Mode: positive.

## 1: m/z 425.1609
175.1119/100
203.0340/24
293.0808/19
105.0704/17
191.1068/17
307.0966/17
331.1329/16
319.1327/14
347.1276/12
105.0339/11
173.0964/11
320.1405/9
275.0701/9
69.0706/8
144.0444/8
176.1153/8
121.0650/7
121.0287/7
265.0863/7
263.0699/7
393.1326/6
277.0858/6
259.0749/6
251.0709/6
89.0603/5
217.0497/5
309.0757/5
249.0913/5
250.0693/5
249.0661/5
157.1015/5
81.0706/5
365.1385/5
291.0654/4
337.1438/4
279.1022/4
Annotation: C24H24O7, [M+H]+: Butyrolactone I or an isomer (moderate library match). COC(=O)C1(Cc2ccc(O)c(CC=C(C)C)c2)OC(=O)C(=O)C1c1ccc(O)cc1. Eluted at 39.0 min.
Fragment ions: 69.0706 C5H9+; 121.0287 C7H5O2+; 121.0650 C8H9O+; 157.1015 C12H13+; 175.1119 C12H15O+; 203.0340 C11H7O4+; 217.0497 C12H9O4+; 249.0913 C17H13O2+; 251.0709 C16H11O3+; 263.0699 C17H11O3+; 265.0863 C17H13O3+; 275.0701 C18H11O3+; 279.1022 C18H15O3+; 291.0654 C18H11O4+; 293.0808 C18H13O4+; 307.0966 C19H15O4+; 309.0757 C18H13O5+; 319.1327 C21H19O3+; 331.1329 C22H19O3+ (C2H6O4 lost); 347.1276 C22H19O4+ (C2H6O3 lost); 365.1385 C22H21O5+ (C2H4O2 lost)

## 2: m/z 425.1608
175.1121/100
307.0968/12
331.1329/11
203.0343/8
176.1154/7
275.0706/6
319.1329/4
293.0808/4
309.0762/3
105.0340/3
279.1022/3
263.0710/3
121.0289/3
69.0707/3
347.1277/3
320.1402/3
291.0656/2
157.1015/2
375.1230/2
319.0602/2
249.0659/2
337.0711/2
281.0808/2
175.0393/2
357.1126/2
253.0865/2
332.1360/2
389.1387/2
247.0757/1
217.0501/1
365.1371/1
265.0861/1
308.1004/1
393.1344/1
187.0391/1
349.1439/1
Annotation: Neutral formula C24H24O7 ([M+H]+); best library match Butyrolactone I, SMILES COC(=O)C1(Cc2ccc(O)c(CC=C(C)C)c2)OC(=O)C(=O)C1c1ccc(O)cc1. Eluted at 39.4 min.
Fragment ions: 69.0707 C5H9+ from *CC=C(C)C; 121.0289 C7H5O2+; 157.1015 C12H13+; 175.0393 C10H7O3+; 175.1121 C12H15O+ from *Cc1ccc(O)c(CC=C(C)C)c1; 187.0391 C11H7O3+; 203.0343 C11H7O4+; 217.0501 C12H9O4+; 247.0757 C17H11O2+; 253.0865 C16H13O3+; 263.0710 C17H11O3+; 265.0861 C17H13O3+; 275.0706 C18H11O3+; 279.1022 C18H15O3+; 281.0808 C17H13O4+; 291.0656 C18H11O4+; 293.0808 C18H13O4+; 307.0968 C19H15O4+; 309.0762 C18H13O5+; 319.1329 C21H19O3+; 331.1329 C22H19O3+ (C2H6O4 lost); 337.0711 C19H13O6+ (C5H12O lost); 347.1277 C22H19O4+ (C2H6O3 lost); 349.1439 C22H21O4+ (C2H4O3 lost); 357.1126 C23H17O4+ (CH8O3 lost); 375.1230 C23H19O5+ (CH6O2 lost); 393.1344 C23H21O6+ (CH4O lost)

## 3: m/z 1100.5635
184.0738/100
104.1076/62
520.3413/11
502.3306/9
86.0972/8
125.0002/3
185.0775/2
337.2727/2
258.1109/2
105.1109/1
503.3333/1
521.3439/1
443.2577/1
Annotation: Unknown. Eluted at 41.0 min.

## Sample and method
Source: Aspergillus terreus
Instrument: Q Exactive
Project: FAC-MS A terreus
